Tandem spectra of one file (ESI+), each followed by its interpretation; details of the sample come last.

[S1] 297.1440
high: 175.123 [C11H15N2+]; 269.150 [C13H21N2O4+]; 148.112 [C10H14N+]; 164.107 [C10H14NO+]; 237.124 [C12H17N2O3+]; 192.102 [C11H14NO2+]; 279.134 [C14H19N2O4+]; 191.118 [C11H15N2O+]; 84.081 [C5H10N+]; 122.060 [C7H8NO+]; 82.065 [C5H8N+]; 146.097 [C10H12N+]; 219.114 [C12H15N2O2+]. mid: 134.097 [C9H12N+]; 251.140 [C13H19N2O3+]; 177.055 [C10H9O3+]; 227.140 [C11H19N2O3+]; 128.071 [C6H10NO2+]; 255.134 [C12H19N2O4+]; 130.087 [C6H12NO2+]; 297.140; 136.062; 148.076 [C9H10NO+]; 163.123 [C10H15N2+]; 94.065 [C6H8N+]; 104.053; 209.129 [C11H17N2O2+]; 120.081 [C8H10N+]; 150.091 [C9H12NO+]; 158.097 [C11H12N+]; 233.131; 126.091 [C7H12NO+]; 258.065; 174.092 [C11H12NO+]; 181.134 [C10H17N2O+]; 81.070 [C6H9+].
Call: Ion C14H21N2O5+, likely [M+H]+ of C14H20N2O5; structure open. Class: Carboxylic acids and derivatives. (p = 0.78). Observed at 2.1 min.
Candidates for C14H20N2O5 [M+H]+, with the chance of each: CC(=O)NC(CCCCn1c(C=O)ccc1CO)C(=O)O (in silico) 0.15; other 0.85

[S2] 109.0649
high: 81.070 [C6H9+]; 79.055 [C6H7+]. mid: 87.004; 109.065 [precursor]. low: 67.055; 82.073.
Call: The ion is C7H9O+. (p = 1.00). Observed at 2.0 min.

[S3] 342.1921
high: 85.029 [C4H5O2+]; 342.192 [precursor]; 163.076 [C10H11O2+]; 135.081 [C9H11O+]. mid: 93.070 [C7H9+]; 60.081 [C3H10N+]; 181.086 [C10H13O3+]; 265.107 [C14H17O5+]; 117.070 [C9H9+]; 107.086 [C8H11+]; 107.049 [C7H7O+]; 121.065 [C8H9O+]; 91.054 [C7H7+]; 144.102 [C7H14NO2+]; 145.065 [C10H9O+]; 153.091 [C9H13O2+]; 283.118 [C14H19O6+]. low: 119.086 [C9H11+]; 79.055 [C6H7+]; 192.102; 116.071; 86.032; 149.097; 282.106; 237.113; 134.097; 297.145; 121.102; 167.071; 133.065; 70.065; 105.070; 239.141; 139.076; 157.049.
Call: [M+H]+ of CAR 10:3;O2, C17H27NO6 (rule-based lipid annotation). Observed at 2.2 min.

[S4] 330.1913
high: 330.191 [precursor]; 85.029 [C4H5O2+]; 123.081 [C8H11O+]; 151.076 [C9H11O2+]; 154.087 [C8H12NO2+]. mid: 60.081 [C3H10N+]; 169.086 [C9H13O3+]; 95.086 [C7H11+]; 253.107 [C13H17O5+]; 105.070 [C8H9+]; 81.070 [C6H9+]; 91.054 [C7H7+]; 144.102 [C7H14NO2+]; 141.091 [C8H13O2+]; 225.113 [C12H17O4+]; 141.018 [C6H5O4+]; 271.118 [C13H19O6+]. low: 79.054 [C6H7+]; 133.065 [C9H9O+]; 187.097; 116.071; 137.060; 124.084; 109.065; 152.080; 155.090; 86.032; 153.102.
Call: Fragments are those of a acylcarnitine. Mass fits CAR 9:2;O2, C16H27NO6, as [M+H]+. Only the carbons, unsaturation and extra oxygens of the chain are known. Observed at 2.0 min.

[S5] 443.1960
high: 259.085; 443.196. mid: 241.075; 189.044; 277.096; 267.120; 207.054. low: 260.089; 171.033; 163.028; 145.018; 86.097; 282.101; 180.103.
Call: Not annotated. Observed at 2.1 min.

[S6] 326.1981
high: 85.029 [C4H5O2+]; 326.196 [precursor]; 147.081 [C10H11O+]; 119.086 [C9H11+]; 165.091 [C10H13O2+]. mid: 97.101 [C7H13+]; 115.112 [C7H15O+]; 100.076 [C5H10NO+]; 141.018 [C6H5O4+]; 107.049 [C7H7O+]; 123.081 [C8H11O+]; 137.096 [C9H13O+]; 60.081 [C3H10N+]; 105.070 [C8H9+]; 169.134; 91.054 [C7H7+]; 79.055 [C6H7+]; 95.086 [C7H11+]; 93.070 [C7H9+]; 267.122 [C14H19O5+]. low: 144.102 [C7H14NO2+]; 83.049; 198.004; 309.054; 159.029; 84.081; 55.055; 130.050; 81.070; 165.025; 178.058; 69.070; 165.054; 101.079; 170.138; 121.065.
Call: acylcarnitine; CAR 10:3;O; C17H27NO5; [M+H]+. Observed at 2.1 min.

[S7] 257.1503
high: 130.050 [C5H8NO3+]; 147.077 [C5H11N2O3+]; 129.066 [C5H9N2O2+]; 111.081 [C7H11O+]. mid: 84.045 [C4H6NO+]; 257.150 [precursor]; 83.086 [C6H11+]; 128.107 [C7H14NO+]; 101.071 [C4H9N2O+]; 240.123 [C12H18NO4+]; 83.061 [C4H7N2+]; 55.055 [C4H7+]. low: 135.081; 55.018; 163.076; 93.070; 211.145; 212.129; 69.070.
Call: Ion C12H21N2O4+, likely [M+H]+ of C12H20N2O4; structure open. Class: Carboxylic acids and derivatives. (p = 0.74). Observed at 2.2 min.
Candidates for C12H20N2O4 [M+H]+, with the chance of each: N(2)-[(2E)-3-methylhex-2-enoyl]-glutamine, CCCC(C)=CC(=O)NC(CCC(N)=O)C(=O)O 0.17; 5-amino-2-(hept-2-enoylamino)-5-oxopentanoic acid, CCCCC=CC(=O)NC(CCC(N)=O)C(=O)O (in silico) 0.06; other 0.77

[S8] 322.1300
high: 141.091 [C8H13O2+]; 217.090 [C10H17O3S+]; 123.081 [C8H11O+]; 130.050 [C5H8NO3+]; 122.027 [C3H8NO2S+]; 97.065 [C6H9O+]; 120.081 [C8H10N+]; 199.079 [C10H15O2S+]; 95.086 [C7H11+]. mid: 88.039 [C3H6NO2+]; 164.038 [C5H10NO3S+]; 81.070 [C6H9+]; 84.045 [C4H6NO+]; 258.116 [C12H20NO3S+]; 166.087 [C9H12NO2+]; 304.121 [C13H22NO5S+]; 192.052 [C6H10NO6+]; 276.127 [C12H22NO4S+]; 162.022 [C5H8NO3S+]; 75.027 [C3H7S+]; 146.027 [C5H8NO2S+]; 181.069 [C10H13OS+]; 118.032 [C4H8NOS+]; 76.022 [C2H6NS+]; 135.081 [C9H11O+]; 194.067 [C6H12NO6+]; 216.105 [C10H18NO2S+]; 322.129 [precursor]; 286.112 [C13H20NO4S+]; 113.042 [C6H9S+]; 218.094; 85.029 [C4H5O2+]; 142.095; 263.095 [C11H19O5S+]; 139.058 [C8H11S+]; 260.059 [C10H14NO5S+].
Call: Ion C13H24NO6S+, likely [M+H]+ of C13H23NO6S; structure open. Class: Carboxylic acids and derivatives. (p = 0.97). Observed at 2.0 min.

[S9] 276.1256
high: 163.076 [C10H11O2+]; 135.081 [C9H11O+]; 181.086 [C10H13O3+]; 259.100 [C12H19O4S+]; 199.097 [C10H15O4+]; 93.070 [C7H9+]; 121.065 [C8H9O+]. mid: 153.091 [C9H13O2+]; 117.070 [C9H9+]; 276.126 [precursor]; 91.054 [C7H7+]; 107.086 [C8H11+]; 107.049 [C7H7O+]; 145.065 [C10H9O+]; 171.048 [C8H11O2S+]; 223.097. low: 164.079; 79.054 [C6H7+]; 213.059 [C10H13O3S+]; 260.104; 119.086; 85.029; 137.060; 241.088; 182.090; 231.069; 177.091; 153.037; 83.086; 136.084; 86.097; 200.100; 139.076; 241.111; 116.071.
Call: Ion C12H22NO4S+, likely [M+NH4]+ of C12H18O4S; structure open. (p = 0.93). Observed at 2.1 min.

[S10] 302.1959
high: 99.081 [C6H11O+]; 302.196 [precursor]; 81.070 [C6H9+]. mid: 85.029 [C4H5O2+]; 60.081 [C3H10N+]; 243.123 [C12H19O5+]; 159.102 [C8H15O3+]. low: 145.050 [C6H9O4+]; 144.102; 141.091; 100.084.
Call: Ion C15H28NO5+, likely [M+H]+ of C15H27NO5; structure open. (p = 0.94). Observed at 2.1 min.
Candidates for C15H27NO5 [M+H]+, with the chance of each: CC1CCCC(CC(=O)OC(CC(=O)[O-])C[N+](C)(C)C)O1 (in silico) 0.12; CCC1CCC(CC(=O)OC(CC(=O)[O-])C[N+](C)(C)C)O1 (in silico) 0.03; other 0.85

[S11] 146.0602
high: 146.060 [precursor]. mid: 119.049 [C8H7O+]; 128.050 [C9H6N+]; 91.054 [C7H7+]; 122.019. low: 118.065 [C8H8N+]; 123.965; 119.037 [C7H5NO+•]; 121.966; 124.029; 110.031; 56.965; 119.086; 117.070; 115.023; 81.070; 124.015; 130.050; 55.055; 117.034 [C8H5O+]; 133.034.
Call: The ion is C9H8NO+. (p = 1.00). Observed at 2.1 min.

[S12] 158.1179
high: 86.097 [C5H12N+]. mid: 158.118 [precursor]; 69.070 [C5H9+]; 83.049 [C5H7O+]; 97.065 [C6H9O+]; 125.003; 55.055 [C4H7+]; 131.086; 56.965. low: 129.070; 106.992; 97.008; 91.054; 121.029; 128.951; 139.076; 85.029; 55.935; 93.070; 146.962; 87.100; 90.055; 95.086; 99.081; 95.049; 83.086; 79.054.
Call: The ion is C8H16NO2+. (p = 0.99). Observed at 2.2 min.
Candidates for C8H15NO2 [M+H]+, with the chance of each: 4-amino-5-methylheptane-2,3-dione, CCC(C)C(N)C(=O)C(C)=O 0.10; other 0.90

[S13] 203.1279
high: 107.086 [C8H11+]; 149.096 [C10H13O+]; 121.101 [C9H13+]; 93.070 [C7H9+]; 167.107 [C10H15O2+]; 79.055 [C6H7+]. mid: 71.050 [C4H7O+]; 97.065 [C6H9O+]; 57.034 [C3H5O+]; 131.086 [C10H11+]; 105.070 [C8H9+]; 69.070 [C5H9+]; 81.070 [C6H9+]; 67.055 [C5H7+]; 158.118; 99.044 [C5H7O2+]; 109.065 [C7H9O+]; 95.049 [C6H7O+]; 123.081 [C8H11O+]; 125.060 [C7H9O2+]. low: 139.112 [C9H15O+]; 85.029 [C4H5O2+]; 86.097; 108.089; 95.086; 55.018; 72.081; 150.100; 125.096; 91.054; 83.049; 162.055; 111.080; 127.075; 122.105; 118.065.
Call: Ion C10H19O4+, likely [M+H]+ of C10H18O4; structure open. (p = 0.96). Observed at 2.1 min.

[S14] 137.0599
high: 81.070 [C6H9+]; 137.060 [precursor]; 91.054 [C7H7+]; 109.065 [C7H9O+]; 95.086; 79.055 [C6H7+]. mid: 67.055 [C5H7+]; 95.049 [C6H7O+]; 93.070 [C7H9+]; 81.034 [C5H5O+]; 109.101; 119.049 [C8H7O+]; 55.018 [C3H3O+]. low: 92.058; 94.042; 122.036; 120.045; 82.074; 128.951; 119.086; 69.070; 114.971; 56.965.
Call: The ion is C8H9O2+. (p = 1.00). Observed at 2.2 min.

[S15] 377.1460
high: 243.088; 377.146 [precursor]. mid: 69.034 [C4H5O+]; 165.091; 99.044 [C5H7O2+]; 57.034 [C3H5O+]; 172.087 [C10H10N3+]; 216.077 [C11H10N3O2+]; 359.135 [C17H19N4O5+]. low: 244.092; 71.050 [C4H7O+]; 81.034 [C5H5O+]; 70.066; 75.044 [C3H7O2+]; 201.125; 73.029 [C3H5O2+]; 167.107; 200.083 [C11H10N3O+]; 61.029 [C2H5O2+]; 71.013 [C3H3O2+]; 137.060; 86.097; 183.102; 117.055 [C5H9O3+]; 109.101.
Call: Putatively Riboflavin (C17H20N4O6, [M+H]+): Cc1cc2nc3c(O)nc(=O)nc-3n(CC(O)C(O)C(O)CO)c2cc1C. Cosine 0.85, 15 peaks. Observed at 2.0 min.

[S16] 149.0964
high: 149.096 [precursor]; 93.070 [C7H9+]; 107.086 [C8H11+]; 79.055 [C6H7+]. mid: 121.101 [C9H13+]; 105.070 [C8H9+]; 131.086 [C10H11+]; 55.018 [C3H3O+]; 84.045; 91.054 [C7H7+]; 107.049 [C7H7O+]; 105.034 [C7H5O+]; 121.065 [C8H9O+]; 122.019; 132.045; 95.049 [C6H7O+]; 102.055. low: 131.049; 130.050; 67.055 [C5H7+]; 109.065 [C7H9O+]; 103.054; 56.965; 81.070; 55.055; 99.003; 94.073; 132.004; 108.089; 57.034; 122.060; 85.048; 92.058; 119.086; 106.074; 94.065.
Call: The ion is C10H13O+. (p = 1.00). Observed at 2.1 min.

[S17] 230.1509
high: 132.077 [C4H10N3O2+]. mid: 230.150 [precursor]; 90.055 [C3H8NO2+]. low: 114.066; 144.045; 71.086; 99.081; 100.022; 170.118; 130.050; 158.097.
Call: Ion C10H20N3O3+, likely [M+H]+ of C10H19N3O3; structure open. (p = 0.97). Observed at 2.0 min.

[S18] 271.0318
high: 156.012 [C6H6NO2S+ from *S(=O)(=O)c1ccc(N)cc1]; 108.045 [C6H6NO+]. mid: 92.050 [C6H6N+ from *c1ccc(N)cc1]; 271.032 [precursor]. low: 116.028 [C3H6N3S+]; 110.060 [C6H8NO+]; 157.015; 68.050.
Call: sulfamethizole, C9H10N4O2S2, [M+H]+, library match (level 2). SMILES Cc1nnc(NS(=O)(=O)c2ccc(N)cc2)s1. Compound class: Benzene and substituted derivatives. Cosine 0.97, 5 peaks. Observed at 2.1 min.

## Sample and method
Source: Homo sapiens
Instrument: Q Exactive
Preparation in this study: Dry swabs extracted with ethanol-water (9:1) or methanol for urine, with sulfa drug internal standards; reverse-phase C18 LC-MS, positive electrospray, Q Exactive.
Sample: method: C18 positive ESI, Q Exactive; extract: methanol; clinical group: healthy; material: urine
Project: Amerindians UrbanizationGradient
MassIVE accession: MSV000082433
